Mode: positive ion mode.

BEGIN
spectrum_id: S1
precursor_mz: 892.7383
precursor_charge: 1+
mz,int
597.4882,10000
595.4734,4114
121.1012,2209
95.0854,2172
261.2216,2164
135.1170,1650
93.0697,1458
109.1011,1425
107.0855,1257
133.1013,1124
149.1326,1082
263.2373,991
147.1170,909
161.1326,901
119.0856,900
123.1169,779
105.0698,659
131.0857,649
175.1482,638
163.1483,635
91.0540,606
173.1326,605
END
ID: Level 3: TG 54:8 | C57H94O6 | [M+NH4]+. Eluted at 1552 s.
Peak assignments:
- 597.4882 C39H65O4+
- 595.4734 C39H63O4+
- 263.2373 C18H31O+
- 261.2216 C18H29O+
- 175.1482 C13H19+
- 173.1326 C13H17+
- 163.1483 C12H19+
- 161.1326 C12H17+
- 149.1326 C11H17+
- 147.1170 C11H15+
- 135.1170 C10H15+
- 133.1013 C10H13+
- 131.0857 C10H11+
- 123.1169 C9H15+
- 121.1012 C9H13+
- 119.0856 C9H11+
- 109.1011 C8H13+
- 107.0855 C8H11+
- 105.0698 C8H9+
- 95.0854 C7H11+
- 93.0697 C7H9+
- 91.0540 C7H7+

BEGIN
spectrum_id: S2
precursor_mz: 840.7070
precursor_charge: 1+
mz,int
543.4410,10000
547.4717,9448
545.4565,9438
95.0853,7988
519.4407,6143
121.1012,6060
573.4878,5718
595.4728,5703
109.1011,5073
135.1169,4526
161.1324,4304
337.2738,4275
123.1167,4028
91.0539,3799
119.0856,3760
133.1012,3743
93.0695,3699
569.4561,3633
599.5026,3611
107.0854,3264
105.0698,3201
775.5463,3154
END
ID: triacylglycerol; TG 50:6; C53H90O6; [M+NH4]+. Eluted at 1554 s.
Peak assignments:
- 599.5026 C39H67O4+
- 595.4728 C39H63O4+
- 573.4878 C37H65O4+
- 569.4561 C37H61O4+
- 547.4717 C35H63O4+
- 545.4565 C35H61O4+
- 543.4410 C35H59O4+
- 519.4407 C33H59O4+
- 337.2738 C21H37O3+
- 161.1324 C12H17+
- 135.1169 C10H15+
- 133.1012 C10H13+
- 123.1167 C9H15+
- 121.1012 C9H13+
- 119.0856 C9H11+
- 109.1011 C8H13+
- 107.0854 C8H11+
- 105.0698 C8H9+
- 95.0853 C7H11+
- 93.0695 C7H9+
- 91.0539 C7H7+

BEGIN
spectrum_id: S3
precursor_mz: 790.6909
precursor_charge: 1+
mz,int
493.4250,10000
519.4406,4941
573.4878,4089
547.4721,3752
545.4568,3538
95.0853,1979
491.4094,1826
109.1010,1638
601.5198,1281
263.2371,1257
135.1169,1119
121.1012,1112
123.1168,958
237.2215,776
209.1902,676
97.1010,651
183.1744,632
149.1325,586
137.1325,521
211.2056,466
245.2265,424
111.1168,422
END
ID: [M+NH4]+ of TG 46:3, C49H88O6 (rule-based lipid annotation). Eluted at 1558 s.
Peak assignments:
- 601.5198 C39H69O4+
- 573.4878 C37H65O4+
- 547.4721 C35H63O4+
- 545.4568 C35H61O4+
- 519.4406 C33H59O4+
- 493.4250 C31H57O4+
- 491.4094 C31H55O4+
- 263.2371 C18H31O+
- 245.2265 C18H29+
- 237.2215 C16H29O+
- 211.2056 C14H27O+
- 209.1902 C14H25O+
- 183.1744 C12H23O+
- 149.1325 C11H17+
- 137.1325 C10H17+
- 135.1169 C10H15+
- 123.1168 C9H15+
- 121.1012 C9H13+
- 111.1168 C8H15+
- 109.1010 C8H13+
- 97.1010 C7H13+
- 95.0853 C7H11+

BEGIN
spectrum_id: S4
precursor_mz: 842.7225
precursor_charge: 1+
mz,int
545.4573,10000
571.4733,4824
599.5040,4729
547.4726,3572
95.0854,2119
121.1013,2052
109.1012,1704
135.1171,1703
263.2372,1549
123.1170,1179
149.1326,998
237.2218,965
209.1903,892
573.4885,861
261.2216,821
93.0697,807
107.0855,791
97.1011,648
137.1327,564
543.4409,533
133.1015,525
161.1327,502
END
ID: Lipid: TG 50:5 (C53H92O6, [M+NH4]+). Eluted at 1567 s.
Peak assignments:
- 599.5040 C39H67O4+
- 573.4885 C37H65O4+
- 571.4733 C37H63O4+
- 547.4726 C35H63O4+
- 545.4573 C35H61O4+
- 543.4409 C35H59O4+
- 263.2372 C18H31O+
- 261.2216 C18H29O+
- 237.2218 C16H29O+
- 209.1903 C14H25O+
- 161.1327 C12H17+
- 149.1326 C11H17+
- 137.1327 C10H17+
- 135.1171 C10H15+
- 133.1015 C10H13+
- 123.1170 C9H15+
- 121.1013 C9H13+
- 109.1012 C8H13+
- 107.0855 C8H11+
- 97.1011 C7H13+
- 95.0854 C7H11+
- 93.0697 C7H9+

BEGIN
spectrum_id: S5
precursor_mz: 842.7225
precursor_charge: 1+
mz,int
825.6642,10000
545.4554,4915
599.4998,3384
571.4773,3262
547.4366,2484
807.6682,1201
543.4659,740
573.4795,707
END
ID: triacylglycerol; TG 50:5; C53H92O6; [M+NH4]+. Eluted at 1567 s.
Peak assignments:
- 547.4366 C34H59O5+
- 545.4554 C35H61O4+

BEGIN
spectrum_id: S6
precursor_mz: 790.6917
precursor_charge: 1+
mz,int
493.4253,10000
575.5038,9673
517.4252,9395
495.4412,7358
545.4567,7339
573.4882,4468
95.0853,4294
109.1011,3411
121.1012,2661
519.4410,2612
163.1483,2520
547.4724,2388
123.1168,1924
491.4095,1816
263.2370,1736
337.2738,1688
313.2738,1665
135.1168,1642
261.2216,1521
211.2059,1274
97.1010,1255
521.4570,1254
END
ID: triacylglycerol; TG 46:3; C49H88O6; [M+NH4]+. Eluted at 1567 s.
Peak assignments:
- 575.5038 C37H67O4+
- 573.4882 C37H65O4+
- 547.4724 C35H63O4+
- 545.4567 C35H61O4+
- 521.4570 C33H61O4+
- 519.4410 C33H59O4+
- 517.4252 C33H57O4+
- 495.4412 C31H59O4+
- 493.4253 C31H57O4+
- 491.4095 C31H55O4+
- 337.2738 C21H37O3+
- 313.2738 C19H37O3+
- 263.2370 C18H31O+
- 261.2216 C18H29O+
- 211.2059 C14H27O+
- 163.1483 C12H19+
- 135.1168 C10H15+
- 123.1168 C9H15+
- 121.1012 C9H13+
- 109.1011 C8H13+
- 97.1010 C7H13+
- 95.0853 C7H11+

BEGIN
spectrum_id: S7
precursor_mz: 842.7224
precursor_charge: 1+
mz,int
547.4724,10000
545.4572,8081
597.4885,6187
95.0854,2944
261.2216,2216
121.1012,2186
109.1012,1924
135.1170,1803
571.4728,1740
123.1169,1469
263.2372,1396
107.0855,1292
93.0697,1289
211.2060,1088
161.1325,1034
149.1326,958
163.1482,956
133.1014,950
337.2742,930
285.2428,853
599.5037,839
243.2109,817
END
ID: Level 3: TG 50:5 | C53H92O6 | [M+NH4]+. Sum composition; the individual chains are not resolved. Eluted at 1576 s.
Peak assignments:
- 599.5037 C39H67O4+
- 597.4885 C39H65O4+
- 571.4728 C37H63O4+
- 547.4724 C35H63O4+
- 545.4572 C35H61O4+
- 337.2742 C21H37O3+
- 285.2428 C17H33O3+
- 263.2372 C18H31O+
- 261.2216 C18H29O+
- 243.2109 C18H27+
- 211.2060 C14H27O+
- 163.1482 C12H19+
- 161.1325 C12H17+
- 149.1326 C11H17+
- 135.1170 C10H15+
- 133.1014 C10H13+
- 123.1169 C9H15+
- 121.1012 C9H13+
- 109.1012 C8H13+
- 107.0855 C8H11+
- 95.0854 C7H11+
- 93.0697 C7H9+

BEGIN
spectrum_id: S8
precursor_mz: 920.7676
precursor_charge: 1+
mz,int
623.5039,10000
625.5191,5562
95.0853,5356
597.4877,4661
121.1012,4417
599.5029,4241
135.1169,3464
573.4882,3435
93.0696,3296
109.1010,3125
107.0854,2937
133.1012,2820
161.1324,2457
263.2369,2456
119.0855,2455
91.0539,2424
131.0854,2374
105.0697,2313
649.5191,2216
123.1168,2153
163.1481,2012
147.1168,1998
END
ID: triacylglycerol; TG 56:8; C59H98O6; [M+NH4]+. Eluted at 1589 s.
Peak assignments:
- 649.5191 C43H69O4+
- 625.5191 C41H69O4+
- 623.5039 C41H67O4+
- 599.5029 C39H67O4+
- 597.4877 C39H65O4+
- 573.4882 C37H65O4+
- 263.2369 C18H31O+
- 163.1481 C12H19+
- 161.1324 C12H17+
- 147.1168 C11H15+
- 135.1169 C10H15+
- 133.1012 C10H13+
- 131.0854 C10H11+
- 123.1168 C9H15+
- 121.1012 C9H13+
- 119.0855 C9H11+
- 109.1010 C8H13+
- 107.0854 C8H11+
- 105.0697 C8H9+
- 95.0853 C7H11+
- 93.0696 C7H9+
- 91.0539 C7H7+

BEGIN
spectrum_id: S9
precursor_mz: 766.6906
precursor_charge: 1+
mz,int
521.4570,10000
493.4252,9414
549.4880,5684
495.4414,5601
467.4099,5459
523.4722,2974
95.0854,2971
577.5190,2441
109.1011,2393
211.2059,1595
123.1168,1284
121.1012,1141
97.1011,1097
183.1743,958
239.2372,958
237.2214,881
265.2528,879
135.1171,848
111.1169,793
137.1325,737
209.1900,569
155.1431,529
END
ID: triacylglycerol; TG 44:1; C47H88O6; [M+NH4]+. Eluted at 1591 s.
Peak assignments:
- 577.5190 C37H69O4+
- 549.4880 C35H65O4+
- 523.4722 C33H63O4+
- 521.4570 C33H61O4+
- 495.4414 C31H59O4+
- 493.4252 C31H57O4+
- 467.4099 C29H55O4+
- 265.2528 C18H33O+
- 239.2372 C16H31O+
- 237.2214 C16H29O+
- 211.2059 C14H27O+
- 209.1900 C14H25O+
- 183.1743 C12H23O+
- 155.1431 C10H19O+
- 137.1325 C10H17+
- 135.1171 C10H15+
- 123.1168 C9H15+
- 121.1012 C9H13+
- 111.1169 C8H15+
- 109.1011 C8H13+
- 97.1011 C7H13+
- 95.0854 C7H11+

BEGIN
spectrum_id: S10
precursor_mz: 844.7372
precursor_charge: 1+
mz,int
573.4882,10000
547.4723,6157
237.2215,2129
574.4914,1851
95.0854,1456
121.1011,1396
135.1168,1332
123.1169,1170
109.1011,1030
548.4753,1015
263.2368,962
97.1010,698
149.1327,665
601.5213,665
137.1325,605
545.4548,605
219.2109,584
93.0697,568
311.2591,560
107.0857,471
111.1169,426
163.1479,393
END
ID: Lipid: TG 50:4 (C53H94O6, [M+NH4]+). Eluted at 1594 s.
Peak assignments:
- 601.5213 C39H69O4+
- 573.4882 C37H65O4+
- 547.4723 C35H63O4+
- 545.4548 C35H61O4+
- 311.2591 C19H35O3+
- 263.2368 C18H31O+
- 237.2215 C16H29O+
- 219.2109 C16H27+
- 149.1327 C11H17+
- 137.1325 C10H17+
- 135.1168 C10H15+
- 123.1169 C9H15+
- 121.1011 C9H13+
- 111.1169 C8H15+
- 109.1011 C8H13+
- 107.0857 C8H11+
- 97.1010 C7H13+
- 95.0854 C7H11+
- 93.0697 C7H9+

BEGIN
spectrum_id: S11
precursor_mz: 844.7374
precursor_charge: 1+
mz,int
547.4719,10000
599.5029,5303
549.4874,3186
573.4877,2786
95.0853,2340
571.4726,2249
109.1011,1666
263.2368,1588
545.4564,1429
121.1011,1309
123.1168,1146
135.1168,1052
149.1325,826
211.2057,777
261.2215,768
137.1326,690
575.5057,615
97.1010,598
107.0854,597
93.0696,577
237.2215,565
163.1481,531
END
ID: Level 3: TG 50:4 | C53H94O6 | [M+NH4]+. Eluted at 1603 s.
Peak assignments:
- 599.5029 C39H67O4+
- 573.4877 C37H65O4+
- 571.4726 C37H63O4+
- 549.4874 C35H65O4+
- 547.4719 C35H63O4+
- 545.4564 C35H61O4+
- 263.2368 C18H31O+
- 261.2215 C18H29O+
- 237.2215 C16H29O+
- 211.2057 C14H27O+
- 163.1481 C12H19+
- 149.1325 C11H17+
- 137.1326 C10H17+
- 135.1168 C10H15+
- 123.1168 C9H15+
- 121.1011 C9H13+
- 109.1011 C8H13+
- 107.0854 C8H11+
- 97.1010 C7H13+
- 95.0853 C7H11+
- 93.0696 C7H9+

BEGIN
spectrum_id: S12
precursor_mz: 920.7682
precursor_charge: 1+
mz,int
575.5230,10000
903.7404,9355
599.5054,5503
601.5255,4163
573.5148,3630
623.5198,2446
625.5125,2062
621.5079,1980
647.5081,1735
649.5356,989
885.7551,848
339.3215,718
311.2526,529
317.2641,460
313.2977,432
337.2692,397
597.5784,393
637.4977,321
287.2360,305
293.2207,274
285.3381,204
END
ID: Ion formula C59H102NO6+; adduct and structure open. Confidence 0.99. Eluted at 1606 s.
Peak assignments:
- 903.7404 C59H99O6+
- 621.5079 C38H69O6+
- 575.5230 C34H71O6+

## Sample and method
Sample origin: Homo sapiens
Instrument: LTQ Velos ETD
Clinical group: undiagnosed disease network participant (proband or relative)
Method: LC-MS/MS lipidomics, positive mode
Material: blood plasma
Dataset: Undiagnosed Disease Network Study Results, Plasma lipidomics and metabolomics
